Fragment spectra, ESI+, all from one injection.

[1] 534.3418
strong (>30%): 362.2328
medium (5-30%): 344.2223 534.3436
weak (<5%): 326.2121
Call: Formula C30H47NO7 ([M+H]+), rings plus double bonds: 8. No structure assigned. Retention time: 4.5 min.
Peak assignments: 534.3436 C30H48NO7+ (precursor) | 362.2328 C21H32NO4+ | 344.2223 C21H30NO3+ | 326.2121 C21H28NO2+

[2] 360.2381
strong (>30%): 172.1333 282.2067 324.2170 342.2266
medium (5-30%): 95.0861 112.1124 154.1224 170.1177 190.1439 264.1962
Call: C18H34NO6+; most likely C18H33NO6 as [M+H]+. No structure assigned. (p = 0.98). Retention time: 4.5 min.
Peak assignments: 324.2170 C18H30NO4+ loss of 2 H2O | 282.2067 C16H28NO3+ loss of C2H6O3 | 264.1962 C16H26NO2+ loss of C2H8O4 | 190.1439 C9H20NO3+ | 172.1333 C9H18NO2+ | 170.1177 C9H16NO2+ | 154.1224 C9H16NO+ | 112.1124 C7H14N+ | 95.0861 C7H11+

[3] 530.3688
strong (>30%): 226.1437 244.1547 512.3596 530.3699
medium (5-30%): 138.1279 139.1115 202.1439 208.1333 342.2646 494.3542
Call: Tentative composition C28H52NO8+. (p = 0.69). Retention time: 4.5 min.
Peak assignments: 530.3699 C28H52NO8+ (precursor) | 512.3596 C28H50NO7+ loss of H2O | 342.2646 C19H36NO4+ | 244.1547 C12H22NO4+ | 226.1437 C12H20NO3+ | 208.1333 C12H18NO2+ | 202.1439 C10H20NO3+ | 139.1115 C9H15O+ | 138.1279 C9H16N+

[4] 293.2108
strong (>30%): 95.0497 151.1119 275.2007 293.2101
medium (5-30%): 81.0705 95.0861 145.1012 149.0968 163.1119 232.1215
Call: Unknown. Retention time: 4.6 min.

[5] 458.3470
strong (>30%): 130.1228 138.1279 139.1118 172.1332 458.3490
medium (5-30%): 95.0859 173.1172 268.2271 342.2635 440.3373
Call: Composition C25H48NO6+; not identified further. (p = 0.92). Retention time: 4.6 min.
Peak assignments: 458.3490 C25H48NO6+ (precursor) | 440.3373 C25H46NO5+ loss of H2O | 268.2271 C16H30NO2+ | 173.1172 C9H17O3+ | 172.1332 C9H18NO2+ | 139.1118 C9H15O+ | 138.1279 C9H16N+ | 130.1228 C7H16NO+ | 95.0859 C7H11+

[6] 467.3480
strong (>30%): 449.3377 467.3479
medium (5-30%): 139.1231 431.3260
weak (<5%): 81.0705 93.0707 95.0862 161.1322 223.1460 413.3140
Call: Tentative composition C26H47N2O5+. (p = 0.52). Retention time: 4.7 min.
Peak assignments: 467.3479 C26H47N2O5+ (precursor) | 449.3377 C26H45N2O4+ loss of H2O | 161.1322 C12H17+ | 139.1231 C8H15N2+ | 95.0862 C7H11+ | 81.0705 C6H9+

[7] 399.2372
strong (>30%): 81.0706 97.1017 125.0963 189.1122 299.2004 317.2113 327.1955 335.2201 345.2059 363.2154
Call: C21H35O7+; most likely C21H34O7 as [M+H]+. No structure assigned. (p = 0.83). Retention time: 4.7 min.
Peak assignments: 345.2059 C21H29O4+ loss of 3 H2O | 327.1955 C21H27O3+ loss of H8O4 | 317.2113 C20H29O3+ loss of CH6O4 | 299.2004 C20H27O2+ | 189.1122 C9H17O4+ | 125.0963 C8H13O+ | 97.1017 C7H13+ | 81.0706 C6H9+

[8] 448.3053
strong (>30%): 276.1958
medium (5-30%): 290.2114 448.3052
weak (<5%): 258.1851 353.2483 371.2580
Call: Composition C26H42NO5+; not identified further. (p = 0.99). Retention time: 4.7 min.
Peak assignments: 448.3052 C26H42NO5+ (precursor) | 353.2483 C24H33O2+ loss of C2H9NO3 | 290.2114 C18H28NO2+ | 276.1958 C17H26NO2+ | 258.1851 C17H24NO+

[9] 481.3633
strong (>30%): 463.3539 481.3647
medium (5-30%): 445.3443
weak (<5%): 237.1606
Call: Tentative composition C27H49N2O5+. (p = 0.59). Retention time: 4.7 min.
Peak assignments: 481.3647 C27H49N2O5+ (precursor) | 463.3539 C27H47N2O4+ loss of H2O | 445.3443 C27H45N2O3+ loss of 2 H2O

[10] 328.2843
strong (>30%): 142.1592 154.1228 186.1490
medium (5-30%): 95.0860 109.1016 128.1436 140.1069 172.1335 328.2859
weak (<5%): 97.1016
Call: Tentative composition C19H38NO3+. (p = 0.88). Retention time: 4.9 min.
Peak assignments: 328.2859 C19H38NO3+ (precursor) | 186.1490 C10H20NO2+ | 172.1335 C9H18NO2+ | 154.1228 C9H16NO+ | 142.1592 C9H20N+ | 140.1069 C8H14NO+ | 128.1436 C8H18N+ | 109.1016 C8H13+ | 95.0860 C7H11+

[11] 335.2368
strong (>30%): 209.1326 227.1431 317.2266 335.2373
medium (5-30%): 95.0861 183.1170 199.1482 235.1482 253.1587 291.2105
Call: Tentative composition C24H31O+. May be an in-source fragment. (p = 0.85). Retention time: 4.9 min.
Peak assignments: 335.2373 C24H31O+ (precursor) | 317.2266 C24H29+ loss of H2O | 291.2105 C22H27+ loss of C2H4O | 253.1587 C18H21O+ loss of C6H10 | 235.1482 C18H19+ | 227.1431 C16H19O+ | 209.1326 C16H17+ | 199.1482 C15H19+ | 183.1170 C14H15+ | 95.0861 C7H11+

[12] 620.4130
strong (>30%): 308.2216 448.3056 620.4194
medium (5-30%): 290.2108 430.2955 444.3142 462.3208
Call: Unassigned. Retention time: 5.0 min.

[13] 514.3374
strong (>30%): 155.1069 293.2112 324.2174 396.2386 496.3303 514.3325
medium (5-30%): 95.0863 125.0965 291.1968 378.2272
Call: Tentative composition C27H48NO8+. (p = 0.69). Retention time: 5.0 min.
Peak assignments: 396.2386 C21H34NO6+ | 324.2174 C18H30NO4+ | 293.2112 C18H29O3+ | 291.1968 C18H27O3+ | 155.1069 C9H15O2+ | 125.0965 C8H13O+ | 95.0863 C7H11+

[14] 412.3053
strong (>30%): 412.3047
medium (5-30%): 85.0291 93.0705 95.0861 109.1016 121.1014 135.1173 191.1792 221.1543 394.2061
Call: Lipid: CAR 16:2;O (C23H41NO5, [M+H]+). Only the carbons, unsaturation and extra oxygens of the chain are known. Retention time: 5.1 min.
Peak assignments: 412.3047 C23H42NO5+ (precursor) | 221.1543 C14H21O2+ | 191.1792 C14H23+ | 109.1016 C8H13+ | 95.0861 C7H11+ | 93.0705 C7H9+ | 85.0291 C4H5O2+

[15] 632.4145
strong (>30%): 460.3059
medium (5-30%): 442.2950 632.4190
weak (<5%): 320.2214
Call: No annotation. Retention time: 5.1 min.

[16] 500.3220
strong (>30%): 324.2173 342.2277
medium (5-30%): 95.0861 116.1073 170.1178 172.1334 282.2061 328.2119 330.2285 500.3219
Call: Formula only (level 4): C26H45NO8, [M+H]+. Retention time: 5.4 min.
Peak assignments: 500.3219 C26H46NO8+ (precursor) | 342.2277 C18H32NO5+ | 330.2285 C17H32NO5+ | 328.2119 C17H30NO5+ | 324.2173 C18H30NO4+ | 172.1334 C9H18NO2+ | 170.1178 C9H16NO2+ | 116.1073 C6H14NO+ | 95.0861 C7H11+

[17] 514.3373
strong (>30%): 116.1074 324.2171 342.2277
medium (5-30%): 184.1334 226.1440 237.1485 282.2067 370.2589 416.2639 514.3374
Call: Formula C27H47NO8 ([M+H]+), rings plus double bonds: 5. No structure assigned. Retention time: 5.5 min.
Peak assignments: 514.3374 C27H48NO8+ (precursor) | 370.2589 C20H36NO5+ | 342.2277 C18H32NO5+ | 324.2171 C18H30NO4+ | 282.2067 C16H28NO3+ | 237.1485 C14H21O3+ | 226.1440 C12H20NO3+ | 184.1334 C10H18NO2+ | 116.1074 C6H14NO+

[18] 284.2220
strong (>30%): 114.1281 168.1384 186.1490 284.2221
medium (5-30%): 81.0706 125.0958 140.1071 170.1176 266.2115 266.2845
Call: Composition C16H30NO3+; not identified further. (p = 0.99). Retention time: 5.5 min.
Peak assignments: 284.2221 C16H30NO3+ (precursor) | 266.2115 C16H28NO2+ loss of H2O | 186.1490 C10H20NO2+ loss of C6H10O | 170.1176 C9H16NO2+ | 168.1384 C10H18NO+ | 140.1071 C8H14NO+ | 125.0958 C8H13O+ | 114.1281 C7H16N+ | 81.0706 C6H9+

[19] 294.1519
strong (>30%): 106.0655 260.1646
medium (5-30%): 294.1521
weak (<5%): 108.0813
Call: C16H24NO2S+; most likely C16H23NO2S as [M+H]+. No structure assigned. (p = 0.91). Retention time: 5.8 min.
Peak assignments: 294.1521 C16H24NO2S+ (precursor) | 260.1646 C16H22NO2+ loss of H2S | 108.0813 C7H10N+ | 106.0655 C7H8N+

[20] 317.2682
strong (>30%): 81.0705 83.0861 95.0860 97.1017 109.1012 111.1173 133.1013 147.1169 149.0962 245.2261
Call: C18H37O4+; most likely C18H36O4 as [M+H]+. No structure assigned. Class: Fatty Acyls. (p = 0.95). Retention time: 5.9 min.
Peak assignments: 245.2261 C18H29+ loss of H8O4 | 149.0962 C10H13O+ | 111.1173 C8H15+ | 109.1012 C8H13+ | 97.1017 C7H13+ | 95.0860 C7H11+ | 83.0861 C6H11+ | 81.0705 C6H9+

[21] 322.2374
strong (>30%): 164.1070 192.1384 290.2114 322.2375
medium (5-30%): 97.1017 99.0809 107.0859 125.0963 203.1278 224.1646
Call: C19H32NO3+; most likely C19H31NO3 as [M+H]+. No structure assigned. (p = 0.99). Retention time: 6.7 min.
Peak assignments: 322.2375 C19H32NO3+ (precursor) | 290.2114 C18H28NO2+ loss of CH4O | 224.1646 C13H22NO2+ loss of C6H10O | 192.1384 C12H18NO+ | 164.1070 C10H14NO+ | 125.0963 C8H13O+ | 107.0859 C8H11+ | 99.0809 C6H11O+ | 97.1017 C7H13+

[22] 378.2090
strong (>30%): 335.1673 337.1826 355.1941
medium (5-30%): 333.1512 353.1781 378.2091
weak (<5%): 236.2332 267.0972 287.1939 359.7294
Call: Unknown. Retention time: 7.8 min.

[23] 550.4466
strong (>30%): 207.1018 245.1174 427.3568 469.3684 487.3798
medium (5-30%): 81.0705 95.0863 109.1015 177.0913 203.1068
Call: C33H60NO5+; most likely C33H56O5 as [M+NH4]+. No structure assigned. (p = 0.96). Retention time: 8.6 min.
Peak assignments: 487.3798 C31H51O4+ loss of C2H9NO | 469.3684 C31H49O3+ loss of C2H11NO2 | 245.1174 C15H17O3+ | 207.1018 C12H15O3+ | 203.1068 C13H15O2+ | 177.0913 C11H13O2+ | 109.1015 C8H13+ | 95.0863 C7H11+ | 81.0705 C6H9+

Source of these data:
Organism or sample type: Mus musculus
Mass spectrometer: Q Exactive
This injection: material: feces; method: C18 reverse phase, ESI positive, Q Exactive, microflow; health: healthy; extract: methanol-water (4:1); time: day 61; treatment: iron-supplemented diet (0.6% Fe)
Dataset: 09182020 Mouse diet study microflow
